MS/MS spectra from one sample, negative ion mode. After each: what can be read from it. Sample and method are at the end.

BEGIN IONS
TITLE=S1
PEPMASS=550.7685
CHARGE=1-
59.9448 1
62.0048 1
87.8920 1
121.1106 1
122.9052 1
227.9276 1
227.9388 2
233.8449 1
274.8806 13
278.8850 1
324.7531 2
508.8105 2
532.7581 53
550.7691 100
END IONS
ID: No annotation. RT = 18.3 min CE 30.

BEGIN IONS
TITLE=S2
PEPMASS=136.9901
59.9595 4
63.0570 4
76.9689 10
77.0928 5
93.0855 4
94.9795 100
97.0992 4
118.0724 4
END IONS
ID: Unassigned. RT = 18.6 min CE 30.

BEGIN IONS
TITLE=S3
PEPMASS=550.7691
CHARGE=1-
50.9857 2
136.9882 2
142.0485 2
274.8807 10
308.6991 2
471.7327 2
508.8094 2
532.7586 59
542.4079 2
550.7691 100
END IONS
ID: No annotation. RT = 19.4 min CE 30.

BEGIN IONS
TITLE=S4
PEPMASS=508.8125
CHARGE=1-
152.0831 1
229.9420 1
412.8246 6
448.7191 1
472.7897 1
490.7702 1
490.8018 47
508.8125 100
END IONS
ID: No confident match or formula. RT = 19.4 min CE 30.

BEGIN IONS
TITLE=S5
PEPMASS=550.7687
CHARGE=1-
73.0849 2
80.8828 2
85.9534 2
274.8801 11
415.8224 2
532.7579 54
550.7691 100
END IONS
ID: Unknown. RT = 19.7 min CE 30.

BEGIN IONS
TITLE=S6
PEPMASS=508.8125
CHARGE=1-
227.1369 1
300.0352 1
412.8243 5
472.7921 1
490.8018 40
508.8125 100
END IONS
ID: No confident match or formula. RT = 20.4 min CE 30.

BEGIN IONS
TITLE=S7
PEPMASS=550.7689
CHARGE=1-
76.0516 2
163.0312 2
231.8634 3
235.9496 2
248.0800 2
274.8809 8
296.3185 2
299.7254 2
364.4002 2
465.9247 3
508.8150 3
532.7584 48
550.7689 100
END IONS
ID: No annotation. RT = 20.6 min CE 30.

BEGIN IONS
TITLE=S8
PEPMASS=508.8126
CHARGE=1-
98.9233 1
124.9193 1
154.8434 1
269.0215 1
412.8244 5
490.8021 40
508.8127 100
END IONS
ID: No annotation. RT = 20.7 min CE 30.

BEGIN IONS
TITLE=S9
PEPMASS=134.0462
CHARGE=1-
82.9079 2
92.0242 2 C4H2N3- loss of CH2N2
107.0353 9 C4H3N4- loss of HCN
134.0462 100 C5H4N5- (precursor)
END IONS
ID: Composition C5H4N5-; not identified further. Confidence 1.00. RT = 21.2 min CE 30.

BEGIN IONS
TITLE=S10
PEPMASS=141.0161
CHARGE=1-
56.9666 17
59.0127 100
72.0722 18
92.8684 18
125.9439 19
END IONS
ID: Not annotated. RT = 21.2 min CE 30.

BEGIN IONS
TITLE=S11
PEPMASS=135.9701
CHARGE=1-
80.9640 12 HO3S- loss of C2HNO
105.9595 2 CNO3S- loss of CH2O
135.9700 100 C2H2NO4S- (precursor)
END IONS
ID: Likely formula C2H3NO4S ([M-H]-, ion C2H2NO4S-). Confidence 0.97. RT = 21.9 min CE 30.
Candidates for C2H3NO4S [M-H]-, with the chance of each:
isocyanatomethanesulfonic acid, O=C=NCS(=O)(=O)O 0.19
O=C1COS(=O)(=O)N1 (in silico) 0.05
none of these 0.76

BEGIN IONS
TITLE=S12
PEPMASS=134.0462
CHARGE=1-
92.0244 3 C4H2N3- loss of CH2N2
97.8800 1
107.0354 9 C4H3N4- loss of HCN
107.0928 1
134.0463 100 C5H4N5- (precursor)
END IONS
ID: Composition C5H4N5-; not identified further. Confidence 1.00. RT = 21.9 min CE 30.

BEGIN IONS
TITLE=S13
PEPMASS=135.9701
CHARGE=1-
80.9641 6 HO3S- loss of C2HNO
105.9594 3 CNO3S- loss of CH2O
135.9700 100 C2H2NO4S- (precursor)
END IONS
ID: Likely formula C2H3NO4S ([M-H]-, ion C2H2NO4S-). Confidence 0.97. RT = 22.0 min CE 30.
Candidates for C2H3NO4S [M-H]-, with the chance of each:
isocyanatomethanesulfonic acid, O=C=NCS(=O)(=O)O 0.19
O=C1COS(=O)(=O)N1 (in silico) 0.05
none of these 0.76

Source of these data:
Sample origin: Mus musculus
Mass spectrometer: Thermo Q Exactive HF-X Orbitrap
Study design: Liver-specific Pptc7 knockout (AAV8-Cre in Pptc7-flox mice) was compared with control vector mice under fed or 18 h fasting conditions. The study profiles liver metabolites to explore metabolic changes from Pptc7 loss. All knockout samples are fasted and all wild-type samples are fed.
Extract: acetonitrile/methanol/water 4/4/2
Material: Liver
Genotype: hepatic Pptc7 knockout
Treatment: fasting 18 h
Method: HILIC negative mode
Dataset: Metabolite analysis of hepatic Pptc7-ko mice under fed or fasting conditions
